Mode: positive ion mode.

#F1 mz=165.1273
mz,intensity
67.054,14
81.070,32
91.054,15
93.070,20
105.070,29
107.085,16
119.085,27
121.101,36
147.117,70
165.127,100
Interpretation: Composition C11H17O+; not identified further. Likely class: Organooxygen compounds. Possibly formed in the source. (p = 1.00). Observed at 4.0 min.
Fragment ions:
  67.054 C5H7+
  81.070 C6H9+
  91.054 C7H7+
  93.070 C7H9+
  105.070 C8H9+
  107.085 C8H11+
  119.085 C9H11+
  121.101 C9H13+
  147.117 C11H15+
  165.127 C11H17O+ precursor

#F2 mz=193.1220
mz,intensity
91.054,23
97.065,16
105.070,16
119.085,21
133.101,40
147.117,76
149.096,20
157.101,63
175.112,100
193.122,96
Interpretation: Composition C12H17O2+; not identified further. (p = 1.00). Observed at 4.0 min.
Fragment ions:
  91.054 C7H7+
  97.065 C6H9O+
  105.070 C8H9+
  119.085 C9H11+
  133.101 C10H13+
  147.117 C11H15+
  149.096 C10H13O+
  157.101 C12H13+
  175.112 C12H15O+
  193.122 C12H17O2+ precursor

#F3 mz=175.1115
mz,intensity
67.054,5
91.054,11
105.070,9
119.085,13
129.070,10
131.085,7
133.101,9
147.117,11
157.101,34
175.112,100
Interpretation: Composition C12H15O+; not identified further. Possibly formed in the source. (p = 1.00). Observed at 4.0 min.
Fragment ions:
  67.054 C5H7+
  91.054 C7H7+
  105.070 C8H9+
  119.085 C9H11+
  129.070 C10H9+
  131.085 C10H11+
  133.101 C10H13+
  147.117 C11H15+
  157.101 C12H13+
  175.112 C12H15O+ precursor

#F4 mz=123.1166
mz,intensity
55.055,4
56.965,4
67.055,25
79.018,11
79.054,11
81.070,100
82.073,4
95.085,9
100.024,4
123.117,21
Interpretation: Composition C9H15+; not identified further. Possibly formed in the source. (p = 1.00). Observed at 4.1 min.
Fragment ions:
  67.055 C5H7+
  79.054 C6H7+
  81.070 C6H9+
  95.085 C7H11+
  123.117 C9H15+ precursor

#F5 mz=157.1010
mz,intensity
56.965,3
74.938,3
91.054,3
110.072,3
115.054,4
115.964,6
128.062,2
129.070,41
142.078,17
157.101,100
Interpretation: Composition C12H13+; not identified further. (p = 1.00). Observed at 4.1 min.
Fragment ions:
  91.054 C7H7+
  115.054 C9H7+
  129.070 C10H9+
  142.078 C11H10+•
  157.101 C12H13+ precursor

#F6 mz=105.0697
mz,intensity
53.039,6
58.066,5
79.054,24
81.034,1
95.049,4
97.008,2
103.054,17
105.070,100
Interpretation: Composition C8H9+; not identified further. (p = 1.00). Observed at 4.1 min.
Fragment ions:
  53.039 C4H5+
  79.054 C6H7+
  105.070 C8H9+ precursor

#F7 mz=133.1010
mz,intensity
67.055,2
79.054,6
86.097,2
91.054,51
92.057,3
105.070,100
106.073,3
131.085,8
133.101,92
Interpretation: Composition C10H13+; not identified further. (p = 1.00). Observed at 4.1 min.
Fragment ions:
  79.054 C6H7+
  91.054 C7H7+
  105.070 C8H9+
  133.101 C10H13+ precursor

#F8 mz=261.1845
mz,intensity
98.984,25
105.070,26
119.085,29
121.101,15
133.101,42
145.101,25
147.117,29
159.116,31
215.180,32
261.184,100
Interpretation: Formula only (level 4): ion C17H25O2+; adduct uncertain. Observed at 4.1 min.
Fragment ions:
  105.070 C8H9+
  119.085 C9H11+
  121.101 C9H13+
  133.101 C10H13+
  145.101 C11H13+
  147.117 C11H15+
  159.116 C12H15+
  215.180 C16H23+
  261.184 C17H25O2+ precursor

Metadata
Species: Mus musculus
MS platform: Q Exactive
Run details: method: C18 reverse phase, positive mode, Q Exactive; sleep: sleep deprivation; latitude and longitude as deposited: 42.06 N, 87.67 W; material: stool; extract: methanol-water (1:1); treatment: BBS (control); time: surgery; strain: C57BL/6N
Study: ONR Primary - Stool
